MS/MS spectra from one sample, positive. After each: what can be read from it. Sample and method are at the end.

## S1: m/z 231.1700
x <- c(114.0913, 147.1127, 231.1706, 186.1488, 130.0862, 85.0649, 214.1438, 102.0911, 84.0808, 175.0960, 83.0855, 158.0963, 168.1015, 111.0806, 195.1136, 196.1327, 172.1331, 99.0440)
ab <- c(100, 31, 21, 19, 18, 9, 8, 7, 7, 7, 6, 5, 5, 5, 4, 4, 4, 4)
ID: Ion C11H23N2O3+, likely [M+H]+ of C11H22N2O3; structure open. Confidence 0.82. tR 1.8 min.
Fragment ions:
  83.0855 C6H11+
  84.0808 C5H10N+
  85.0649 C5H9O+
  99.0440 C5H7O2+
  102.0911 C5H12NO+
  111.0806 C7H11O+
  114.0913 C6H12NO+
  130.0862 C6H12NO2+
  147.1127 C6H15N2O2+
  168.1015 C9H14NO2+
  172.1331 C9H18NO2+
  186.1488 C10H20NO2+
  196.1327 C11H18NO2+
  214.1438 C11H20NO3+
  231.1706 precursor

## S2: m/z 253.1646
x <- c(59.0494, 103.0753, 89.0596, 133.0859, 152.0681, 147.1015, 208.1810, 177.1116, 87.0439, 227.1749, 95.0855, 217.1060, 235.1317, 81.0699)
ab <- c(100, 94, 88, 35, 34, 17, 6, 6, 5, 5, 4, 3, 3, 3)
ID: Tentative: 2,5,8,11,14-Pentaoxahexadecan-16-ol (C11H24O6, [M+H]+), COCCOCCOCCOCCOCCO, or a close isomer. Compound class: Organic oxygen compounds / Organooxygen compounds. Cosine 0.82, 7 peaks. tR 1.9 min.
Fragment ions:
  59.0494 C3H7O+
  87.0439 C4H7O2+
  89.0596 C4H9O2+
  103.0753 C5H11O2+
  133.0859 C6H13O3+
  147.1015 C7H15O3+
  177.1116 C8H17O4+

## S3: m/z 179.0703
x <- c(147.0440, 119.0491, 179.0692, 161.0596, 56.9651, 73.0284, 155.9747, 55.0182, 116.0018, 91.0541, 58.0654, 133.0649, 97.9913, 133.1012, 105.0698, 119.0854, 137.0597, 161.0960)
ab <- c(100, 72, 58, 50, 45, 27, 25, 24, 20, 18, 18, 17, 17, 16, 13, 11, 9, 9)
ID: Ion C10H11O3+, likely [M+H]+ of C10H10O3; structure open. Confidence 0.96. tR 1.9 min.
Chance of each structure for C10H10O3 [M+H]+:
  Coniferyl aldehyde, COc1cc(C=CC=O)ccc1O: 16%
  3-(3-hydroxy-4-methoxyphenyl)prop-2-enal, COc1ccc(C=CC=O)cc1O: 5%
  Methyl 4-hydroxycinnamate, COC(=O)C=Cc1ccc(O)cc1: 5%
  not listed: 74%
Fragment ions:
  55.0182 C3H3O+
  73.0284 C3H5O2+
  91.0541 C7H7+
  105.0698 C8H9+
  119.0491 C8H7O+
  133.0649 C9H9O+
  137.0597 C8H9O2+
  147.0440 C9H7O2+
  161.0596 C10H9O2+
  179.0692 precursor

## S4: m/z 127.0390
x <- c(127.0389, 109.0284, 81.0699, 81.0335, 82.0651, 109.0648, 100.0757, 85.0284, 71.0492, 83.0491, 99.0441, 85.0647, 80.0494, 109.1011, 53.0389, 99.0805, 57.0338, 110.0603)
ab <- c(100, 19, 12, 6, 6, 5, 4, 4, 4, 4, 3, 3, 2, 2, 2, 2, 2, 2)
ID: Composition C6H7O3+; not identified further. Confidence 1.00. tR 1.9 min.
Fragment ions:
  53.0389 C4H5+
  57.0338 C3H5O+
  71.0492 C4H7O+
  81.0335 C5H5O+
  83.0491 C5H7O+
  85.0284 C4H5O2+
  99.0441 C5H7O2+
  109.0284 C6H5O2+
  127.0389 precursor

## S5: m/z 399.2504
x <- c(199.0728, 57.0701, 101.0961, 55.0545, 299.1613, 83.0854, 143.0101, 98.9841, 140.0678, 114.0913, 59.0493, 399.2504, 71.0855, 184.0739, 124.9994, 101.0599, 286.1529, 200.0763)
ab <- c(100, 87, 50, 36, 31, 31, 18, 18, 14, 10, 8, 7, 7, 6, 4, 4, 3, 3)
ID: Tri(butoxyethyl)phosphate, CCCCOCCOP(=O)(OCCOCCCC)OCCOCCCC or a close isomer (C18H39O7P, [M+H]+). Likely class: Organic phosphoric acids and derivatives. Confidence 0.95. tR 1.9 min.
Chance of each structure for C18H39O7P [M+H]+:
  Tri(butoxyethyl)phosphate, CCCCOCCOP(=O)(OCCOCCCC)OCCOCCCC: 48%
  not listed: 52%
Fragment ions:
  55.0545 C4H7+
  57.0701 C4H9+
  59.0493 C3H7O+
  71.0855 C5H11+
  83.0854 C6H11+
  98.9841 H4O4P+
  101.0961 C6H13O+
  124.9994 C2H6O4P+
  143.0101 C2H8O5P+
  199.0728 C6H16O5P+
  299.1613 C12H28O6P+
  399.2504 precursor

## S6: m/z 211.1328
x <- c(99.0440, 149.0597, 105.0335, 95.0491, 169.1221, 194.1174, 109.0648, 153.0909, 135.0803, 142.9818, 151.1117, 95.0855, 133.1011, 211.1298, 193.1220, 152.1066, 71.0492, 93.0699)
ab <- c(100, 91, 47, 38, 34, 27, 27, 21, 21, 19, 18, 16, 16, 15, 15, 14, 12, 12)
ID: Ion C12H19O3+, likely [M+H]+ of C12H18O3; structure open. Confidence 0.93. tR 2.0 min.
Fragment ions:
  71.0492 C4H7O+
  93.0699 C7H9+
  95.0491 C6H7O+
  95.0855 C7H11+
  99.0440 C5H7O2+
  105.0335 C7H5O+
  109.0648 C7H9O+
  133.1011 C10H13+
  135.0803 C9H11O+
  149.0597 C9H9O2+
  151.1117 C10H15O+
  153.0909 C9H13O2+
  169.1221 C10H17O2+
  193.1220 C12H17O2+

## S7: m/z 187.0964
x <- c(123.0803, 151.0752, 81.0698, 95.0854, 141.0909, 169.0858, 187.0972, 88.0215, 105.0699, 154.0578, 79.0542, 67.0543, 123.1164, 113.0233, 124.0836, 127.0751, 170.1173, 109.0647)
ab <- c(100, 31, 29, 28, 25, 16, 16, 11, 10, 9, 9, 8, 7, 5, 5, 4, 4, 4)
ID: Ion C9H15O4+, likely [M+H]+ of C9H14O4; structure open. Confidence 0.96. tR 2.0 min.
Fragment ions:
  67.0543 C5H7+
  79.0542 C6H7+
  81.0698 C6H9+
  95.0854 C7H11+
  105.0699 C8H9+
  109.0647 C7H9O+
  113.0233 C5H5O3+
  123.0803 C8H11O+
  127.0751 C7H11O2+
  141.0909 C8H13O2+
  151.0752 C9H11O2+
  169.0858 C9H13O3+
  187.0972 precursor

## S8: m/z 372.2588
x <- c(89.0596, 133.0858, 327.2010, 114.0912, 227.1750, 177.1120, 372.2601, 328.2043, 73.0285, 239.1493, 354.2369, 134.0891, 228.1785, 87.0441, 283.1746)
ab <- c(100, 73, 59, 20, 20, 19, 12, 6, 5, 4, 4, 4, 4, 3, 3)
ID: Composition C16H38NO8+; not identified further. Likely class: Organooxygen compounds. Confidence 0.96. tR 2.0 min.
Fragment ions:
  73.0285 C3H5O2+
  89.0596 C4H9O2+
  133.0858 C6H13O3+
  177.1120 C8H17O4+
  239.1493 C10H23O6+
  327.2010 C14H31O8+
  372.2601 precursor

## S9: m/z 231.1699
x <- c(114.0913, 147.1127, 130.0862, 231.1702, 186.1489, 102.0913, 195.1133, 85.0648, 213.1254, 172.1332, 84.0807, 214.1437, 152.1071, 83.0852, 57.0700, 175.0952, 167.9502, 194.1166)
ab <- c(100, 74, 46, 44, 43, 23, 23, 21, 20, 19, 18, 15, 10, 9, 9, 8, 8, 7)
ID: Ion C11H23N2O3+, likely [M+H]+ of C11H22N2O3; structure open. Confidence 0.82. tR 2.0 min.
Fragment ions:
  57.0700 C4H9+
  83.0852 C6H11+
  84.0807 C5H10N+
  85.0648 C5H9O+
  102.0913 C5H12NO+
  114.0913 C6H12NO+
  130.0862 C6H12NO2+
  147.1127 C6H15N2O2+
  152.1071 C9H14NO+
  172.1332 C9H18NO2+
  186.1489 C10H20NO2+
  214.1437 C11H20NO3+
  231.1702 precursor

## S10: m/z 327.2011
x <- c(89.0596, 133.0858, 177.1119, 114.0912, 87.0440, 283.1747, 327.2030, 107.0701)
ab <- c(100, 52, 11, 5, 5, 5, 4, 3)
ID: heptaethylene glycol, OCCOCCOCCOCCOCCOCCOCCO; C14H30O8, [M+H]+. No standard was run. Likely class: Organooxygen compounds. Confidence 0.98. tR 2.0 min.
Chance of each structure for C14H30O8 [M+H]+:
  heptaethylene glycol, OCCOCCOCCOCCOCCOCCOCCO: 98%
  not listed: 2%
Fragment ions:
  87.0440 C4H7O2+
  89.0596 C4H9O2+ (*CCOCCO)
  133.0858 C6H13O3+ (*CCOCCOCCO)
  177.1119 C8H17O4+ (*CCOCCOCCOCCO)
  283.1747 C12H27O7+
  327.2030 precursor

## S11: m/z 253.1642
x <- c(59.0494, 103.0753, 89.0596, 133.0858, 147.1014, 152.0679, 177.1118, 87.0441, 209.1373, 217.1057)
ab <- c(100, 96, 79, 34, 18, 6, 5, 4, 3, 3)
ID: C11H24O6, seen as [M+H]+. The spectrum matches 2,5,8,11,14-Pentaoxahexadecan-16-ol, COCCOCCOCCOCCOCCO (MSI level 2). Class: Organic oxygen compounds / Organooxygen compounds. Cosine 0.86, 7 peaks. tR 2.1 min.
Fragment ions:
  59.0494 C3H7O+
  87.0441 C4H7O2+
  89.0596 C4H9O2+
  103.0753 C5H11O2+ (*CCOCCOC)
  133.0858 C6H13O3+
  147.1014 C7H15O3+ (*CCOCCOCCOC)
  177.1118 C8H17O4+

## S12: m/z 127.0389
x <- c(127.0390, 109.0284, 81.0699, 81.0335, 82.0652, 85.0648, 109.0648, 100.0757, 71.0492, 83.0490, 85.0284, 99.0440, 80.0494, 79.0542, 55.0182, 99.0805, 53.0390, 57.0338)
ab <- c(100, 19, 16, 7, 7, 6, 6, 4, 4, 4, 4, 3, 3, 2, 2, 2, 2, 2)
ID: Composition C6H7O3+; not identified further. Confidence 1.00. tR 2.1 min.
Fragment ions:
  53.0390 C4H5+
  55.0182 C3H3O+
  57.0338 C3H5O+
  71.0492 C4H7O+
  81.0335 C5H5O+
  83.0490 C5H7O+
  85.0284 C4H5O2+
  99.0440 C5H7O2+
  109.0284 C6H5O2+
  127.0390 precursor

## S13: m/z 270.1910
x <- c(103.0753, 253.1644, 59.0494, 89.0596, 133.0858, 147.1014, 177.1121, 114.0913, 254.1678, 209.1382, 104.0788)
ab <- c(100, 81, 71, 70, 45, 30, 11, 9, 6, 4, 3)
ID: 2,5,8,11,14-Pentaoxahexadecan-16-ol, COCCOCCOCCOCCOCCO; C11H24O6, [M+NH4]+. No standard was run. Likely class: Organooxygen compounds. Confidence 0.93. tR 2.1 min.
Chance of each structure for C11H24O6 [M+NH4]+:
  2,5,8,11,14-Pentaoxahexadecan-16-ol, COCCOCCOCCOCCOCCO: 93%
  not listed: 7%
Fragment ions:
  59.0494 C3H7O+
  89.0596 C4H9O2+
  103.0753 C5H11O2+ (*CCOCCOC)
  133.0858 C6H13O3+
  147.1014 C7H15O3+ (*CCOCCOCCOC)
  177.1121 C8H17O4+
  253.1644 C11H25O6+

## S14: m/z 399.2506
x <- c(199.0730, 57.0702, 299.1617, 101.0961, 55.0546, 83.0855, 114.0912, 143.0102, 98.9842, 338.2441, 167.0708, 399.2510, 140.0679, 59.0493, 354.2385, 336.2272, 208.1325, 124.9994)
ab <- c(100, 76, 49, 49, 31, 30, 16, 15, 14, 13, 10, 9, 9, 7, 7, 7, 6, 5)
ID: Tri(butoxyethyl)phosphate, CCCCOCCOP(=O)(OCCOCCCC)OCCOCCCC or a close isomer (C18H39O7P, [M+H]+). Likely class: Organic phosphoric acids and derivatives. Confidence 0.94. tR 2.1 min.
Chance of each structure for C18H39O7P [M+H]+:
  Tri(butoxyethyl)phosphate, CCCCOCCOP(=O)(OCCOCCCC)OCCOCCCC: 47%
  not listed: 53%
Fragment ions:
  55.0546 C4H7+
  57.0702 C4H9+
  59.0493 C3H7O+
  83.0855 C6H11+
  98.9842 H4O4P+
  101.0961 C6H13O+
  124.9994 C2H6O4P+
  143.0102 C2H8O5P+
  167.0708 C9H11O3+
  199.0730 C6H16O5P+
  299.1617 C12H28O6P+
  399.2510 precursor

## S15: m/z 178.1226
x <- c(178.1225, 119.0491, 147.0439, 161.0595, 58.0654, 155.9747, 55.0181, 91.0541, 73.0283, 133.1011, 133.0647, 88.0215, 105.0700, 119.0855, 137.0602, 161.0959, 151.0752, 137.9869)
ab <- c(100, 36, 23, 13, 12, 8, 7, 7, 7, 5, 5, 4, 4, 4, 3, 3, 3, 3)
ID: Composition C11H16NO+; not identified further. Confidence 0.94. tR 2.1 min.
Chance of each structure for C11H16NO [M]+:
  trimethyl(phenacyl)azanium, C[N+](C)(C)CC(=O)c1ccccc1: 33%
  not listed: 67%
Fragment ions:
  55.0181 C3H3O+
  58.0654 C3H8N+
  91.0541 C7H7+
  105.0700 C8H9+
  119.0491 C8H7O+
  119.0855 C9H11+
  133.0647 C9H9O+
  133.1011 C10H13+
  161.0959 C11H13O+
  178.1225 precursor

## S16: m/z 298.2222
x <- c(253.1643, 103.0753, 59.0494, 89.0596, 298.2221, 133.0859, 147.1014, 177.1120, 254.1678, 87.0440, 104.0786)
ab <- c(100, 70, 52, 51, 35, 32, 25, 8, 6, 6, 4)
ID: Ion C13H32NO6+, likely [M+NH4]+ of C13H28O6; structure open. Confidence 0.90. tR 2.2 min.
Fragment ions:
  59.0494 C3H7O+
  87.0440 C4H7O2+
  89.0596 C4H9O2+
  103.0753 C5H11O2+
  133.0859 C6H13O3+
  147.1014 C7H15O3+
  253.1643 C11H25O6+
  298.2221 precursor

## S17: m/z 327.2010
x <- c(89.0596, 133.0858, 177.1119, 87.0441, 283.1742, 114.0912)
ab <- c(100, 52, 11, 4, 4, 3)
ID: heptaethylene glycol, OCCOCCOCCOCCOCCOCCOCCO; C14H30O8, [M+H]+. No standard was run. Likely class: Organooxygen compounds. Confidence 0.97. tR 2.2 min.
Chance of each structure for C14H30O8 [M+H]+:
  heptaethylene glycol, OCCOCCOCCOCCOCCOCCOCCO: 97%
  not listed: 3%
Fragment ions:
  89.0596 C4H9O2+ (*CCOCCO)
  133.0858 C6H13O3+ (*CCOCCOCCO)
  177.1119 C8H17O4+ (*CCOCCOCCOCCO)

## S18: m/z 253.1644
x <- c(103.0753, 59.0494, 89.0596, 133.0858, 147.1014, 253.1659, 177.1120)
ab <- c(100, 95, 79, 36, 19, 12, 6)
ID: [M+H]+, C11H24O6, COCCOCCOCCOCCOCCO, 2,5,8,11,14-Pentaoxahexadecan-16-ol [level 2]. Class: Organic oxygen compounds / Organooxygen compounds. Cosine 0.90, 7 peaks. Co-elutes with S16, which gives this ion as a fragment: possibly formed in the source. tR 2.2 min.
Fragment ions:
  59.0494 C3H7O+
  89.0596 C4H9O2+
  103.0753 C5H11O2+ (*CCOCCOC)
  133.0858 C6H13O3+
  147.1014 C7H15O3+ (*CCOCCOCCOC)
  177.1120 C8H17O4+
  253.1659 precursor

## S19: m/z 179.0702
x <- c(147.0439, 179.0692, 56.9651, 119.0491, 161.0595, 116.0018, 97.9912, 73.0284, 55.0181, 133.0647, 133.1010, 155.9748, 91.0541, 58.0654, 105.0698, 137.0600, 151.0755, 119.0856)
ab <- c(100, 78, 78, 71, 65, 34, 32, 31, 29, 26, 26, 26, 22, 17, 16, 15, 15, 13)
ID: Ion C10H11O3+, likely [M+H]+ of C10H10O3; structure open. Confidence 0.96. tR 2.3 min.
Chance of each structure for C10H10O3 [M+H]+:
  Coniferyl aldehyde, COc1cc(C=CC=O)ccc1O: 16%
  3-(3-hydroxy-4-methoxyphenyl)prop-2-enal, COc1ccc(C=CC=O)cc1O: 5%
  Methyl 4-hydroxycinnamate, COC(=O)C=Cc1ccc(O)cc1: 5%
  not listed: 74%
Fragment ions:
  55.0181 C3H3O+
  73.0284 C3H5O2+
  91.0541 C7H7+
  105.0698 C8H9+
  119.0491 C8H7O+
  133.0647 C9H9O+
  137.0600 C8H9O2+
  147.0439 C9H7O2+
  151.0755 C9H11O2+
  161.0595 C10H9O2+
  179.0692 precursor

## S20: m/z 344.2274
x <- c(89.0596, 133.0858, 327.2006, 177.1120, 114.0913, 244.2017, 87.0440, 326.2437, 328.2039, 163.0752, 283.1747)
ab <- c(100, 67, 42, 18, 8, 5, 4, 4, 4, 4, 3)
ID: heptaethylene glycol, OCCOCCOCCOCCOCCOCCOCCO; C14H30O8, [M+NH4]+. No standard was run. Likely class: Organooxygen compounds. Confidence 0.96. tR 2.3 min.
Chance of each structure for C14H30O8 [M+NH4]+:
  heptaethylene glycol, OCCOCCOCCOCCOCCOCCOCCO: 96%
  not listed: 4%
Fragment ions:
  87.0440 C4H7O2+
  89.0596 C4H9O2+ (*CCOCCO)
  133.0858 C6H13O3+ (*CCOCCOCCO)
  177.1120 C8H17O4+ (*CCOCCOCCOCCO)
  327.2006 C14H31O8+

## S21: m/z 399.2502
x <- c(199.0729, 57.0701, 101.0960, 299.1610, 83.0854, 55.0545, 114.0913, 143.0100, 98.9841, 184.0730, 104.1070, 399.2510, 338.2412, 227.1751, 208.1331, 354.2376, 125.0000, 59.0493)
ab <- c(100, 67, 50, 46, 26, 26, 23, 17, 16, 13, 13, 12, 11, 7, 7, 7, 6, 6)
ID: Tri(butoxyethyl)phosphate, CCCCOCCOP(=O)(OCCOCCCC)OCCOCCCC or a close isomer (C18H39O7P, [M+H]+). Likely class: Organic phosphoric acids and derivatives. Confidence 0.93. tR 2.3 min.
Chance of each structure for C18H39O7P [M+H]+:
  Tri(butoxyethyl)phosphate, CCCCOCCOP(=O)(OCCOCCCC)OCCOCCCC: 47%
  not listed: 53%
Fragment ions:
  55.0545 C4H7+
  57.0701 C4H9+
  59.0493 C3H7O+
  83.0854 C6H11+
  98.9841 H4O4P+
  101.0960 C6H13O+
  125.0000 C2H6O4P+
  143.0100 C2H8O5P+
  184.0730 C9H12O4+•
  199.0729 C6H16O5P+
  299.1610 C12H28O6P+
  399.2510 precursor

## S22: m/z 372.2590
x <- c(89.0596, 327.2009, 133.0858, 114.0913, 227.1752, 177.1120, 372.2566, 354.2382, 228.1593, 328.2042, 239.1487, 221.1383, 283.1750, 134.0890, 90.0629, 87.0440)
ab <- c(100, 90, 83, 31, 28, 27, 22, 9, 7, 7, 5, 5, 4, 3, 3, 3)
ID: Composition C16H38NO8+; not identified further. Likely class: Organooxygen compounds. Confidence 0.96. tR 2.4 min.
Fragment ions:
  89.0596 C4H9O2+
  133.0858 C6H13O3+
  177.1120 C8H17O4+
  239.1487 C10H23O6+
  327.2009 C14H31O8+
  372.2566 precursor

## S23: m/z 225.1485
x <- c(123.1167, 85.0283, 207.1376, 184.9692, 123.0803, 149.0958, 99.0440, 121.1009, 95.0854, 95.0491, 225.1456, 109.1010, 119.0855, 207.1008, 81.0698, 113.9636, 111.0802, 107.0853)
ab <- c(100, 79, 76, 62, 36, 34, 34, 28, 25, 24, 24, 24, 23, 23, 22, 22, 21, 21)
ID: Composition C13H21O3+; not identified further. Confidence 1.00. tR 2.4 min.
Fragment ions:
  81.0698 C6H9+
  85.0283 C4H5O2+
  95.0491 C6H7O+
  95.0854 C7H11+
  99.0440 C5H7O2+
  107.0853 C8H11+
  109.1010 C8H13+
  111.0802 C7H11O+
  119.0855 C9H11+
  121.1009 C9H13+
  123.0803 C8H11O+
  123.1167 C9H15+
  149.0958 C10H13O+
  207.1376 C13H19O2+
  225.1456 precursor

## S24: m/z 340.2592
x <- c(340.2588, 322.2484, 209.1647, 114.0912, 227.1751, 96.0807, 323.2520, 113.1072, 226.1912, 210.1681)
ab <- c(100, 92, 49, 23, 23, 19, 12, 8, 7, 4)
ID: Composition C18H34N3O3+; not identified further. Likely class: Lactams. Confidence 0.99. tR 2.4 min.
Fragment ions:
  96.0807 C6H10N+
  113.1072 C6H13N2+
  114.0912 C6H12NO+
  209.1647 C12H21N2O+
  226.1912 C12H24N3O+
  227.1751 C12H23N2O2+
  322.2484 C18H32N3O2+
  340.2588 precursor

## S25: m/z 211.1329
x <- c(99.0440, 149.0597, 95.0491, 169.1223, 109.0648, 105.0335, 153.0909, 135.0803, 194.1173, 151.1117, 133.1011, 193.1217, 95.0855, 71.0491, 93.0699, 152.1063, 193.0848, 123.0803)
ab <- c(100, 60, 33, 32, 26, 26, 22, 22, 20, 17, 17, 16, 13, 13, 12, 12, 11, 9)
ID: Composition C12H19O3+; not identified further. Confidence 1.00. tR 2.5 min.
Fragment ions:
  71.0491 C4H7O+
  93.0699 C7H9+
  95.0491 C6H7O+
  95.0855 C7H11+
  99.0440 C5H7O2+
  105.0335 C7H5O+
  109.0648 C7H9O+
  123.0803 C8H11O+
  133.1011 C10H13+
  135.0803 C9H11O+
  149.0597 C9H9O2+
  151.1117 C10H15O+
  153.0909 C9H13O2+
  169.1223 C10H17O2+
  193.1217 C12H17O2+

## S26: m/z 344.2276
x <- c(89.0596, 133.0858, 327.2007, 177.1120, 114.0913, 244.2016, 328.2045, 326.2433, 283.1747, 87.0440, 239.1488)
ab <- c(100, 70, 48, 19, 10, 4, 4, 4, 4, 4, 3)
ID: heptaethylene glycol, OCCOCCOCCOCCOCCOCCOCCO; C14H30O8, [M+NH4]+. No standard was run. Likely class: Organooxygen compounds. Confidence 0.95. tR 2.5 min.
Chance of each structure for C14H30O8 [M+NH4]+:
  heptaethylene glycol, OCCOCCOCCOCCOCCOCCOCCO: 95%
  not listed: 5%
Fragment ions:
  89.0596 C4H9O2+ (*CCOCCO)
  133.0858 C6H13O3+ (*CCOCCOCCO)
  177.1120 C8H17O4+ (*CCOCCOCCOCCO)
  327.2007 C14H31O8+

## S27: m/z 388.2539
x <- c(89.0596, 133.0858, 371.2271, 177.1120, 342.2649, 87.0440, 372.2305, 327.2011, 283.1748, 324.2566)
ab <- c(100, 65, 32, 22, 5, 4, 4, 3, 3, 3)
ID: Octaethylene glycol, OCCOCCOCCOCCOCCOCCOCCOCCO; C16H34O9, [M+NH4]+. No standard was run. Likely class: Organooxygen compounds. Confidence 0.90. tR 2.5 min.
Chance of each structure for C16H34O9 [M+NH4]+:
  Octaethylene glycol, OCCOCCOCCOCCOCCOCCOCCOCCO: 90%
  not listed: 10%
Fragment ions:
  87.0440 C4H7O2+
  89.0596 C4H9O2+ (*CCOCCO)
  133.0858 C6H13O3+ (*CCOCCOCCO)
  177.1120 C8H17O4+ (*CCOCCOCCOCCO)
  371.2271 C16H35O9+

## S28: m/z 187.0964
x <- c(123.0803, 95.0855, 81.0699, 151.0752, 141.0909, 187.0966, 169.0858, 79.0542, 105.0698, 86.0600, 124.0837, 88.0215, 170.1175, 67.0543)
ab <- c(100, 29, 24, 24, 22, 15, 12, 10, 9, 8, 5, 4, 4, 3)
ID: Composition C9H15O4+; not identified further. Confidence 1.00. tR 2.5 min.
Fragment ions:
  79.0542 C6H7+
  81.0699 C6H9+
  95.0855 C7H11+
  105.0698 C8H9+
  123.0803 C8H11O+
  141.0909 C8H13O2+
  151.0752 C9H11O2+
  169.0858 C9H13O3+
  187.0966 precursor

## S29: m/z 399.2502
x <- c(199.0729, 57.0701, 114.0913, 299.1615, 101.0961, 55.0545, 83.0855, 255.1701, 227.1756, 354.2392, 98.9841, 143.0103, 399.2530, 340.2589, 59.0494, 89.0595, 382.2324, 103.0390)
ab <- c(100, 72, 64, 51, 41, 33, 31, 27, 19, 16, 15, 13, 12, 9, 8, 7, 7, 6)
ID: Tri(butoxyethyl)phosphate, CCCCOCCOP(=O)(OCCOCCCC)OCCOCCCC or a close isomer (C18H39O7P, [M+H]+). Likely class: Organic phosphoric acids and derivatives. Confidence 0.91. tR 2.5 min.
Chance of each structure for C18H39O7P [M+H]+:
  Tri(butoxyethyl)phosphate, CCCCOCCOP(=O)(OCCOCCCC)OCCOCCCC: 46%
  not listed: 54%
Fragment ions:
  55.0545 C4H7+
  57.0701 C4H9+
  59.0494 C3H7O+
  83.0855 C6H11+
  89.0595 C4H9O2+
  98.9841 H4O4P+
  101.0961 C6H13O+
  103.0390 C4H7O3+
  143.0103 C2H8O5P+
  199.0729 C6H16O5P+
  299.1615 C12H28O6P+
  399.2530 precursor

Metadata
Source given for the study: built environment
Acquired on: Q Exactive
Method: C18 positive ESI Q Exactive Plus
Extract: 50% ethanol
Surface location: couch_Rarmrest
Setting: office building
Material: cloth surface swab
Study: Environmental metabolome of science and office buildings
Tags: built environment
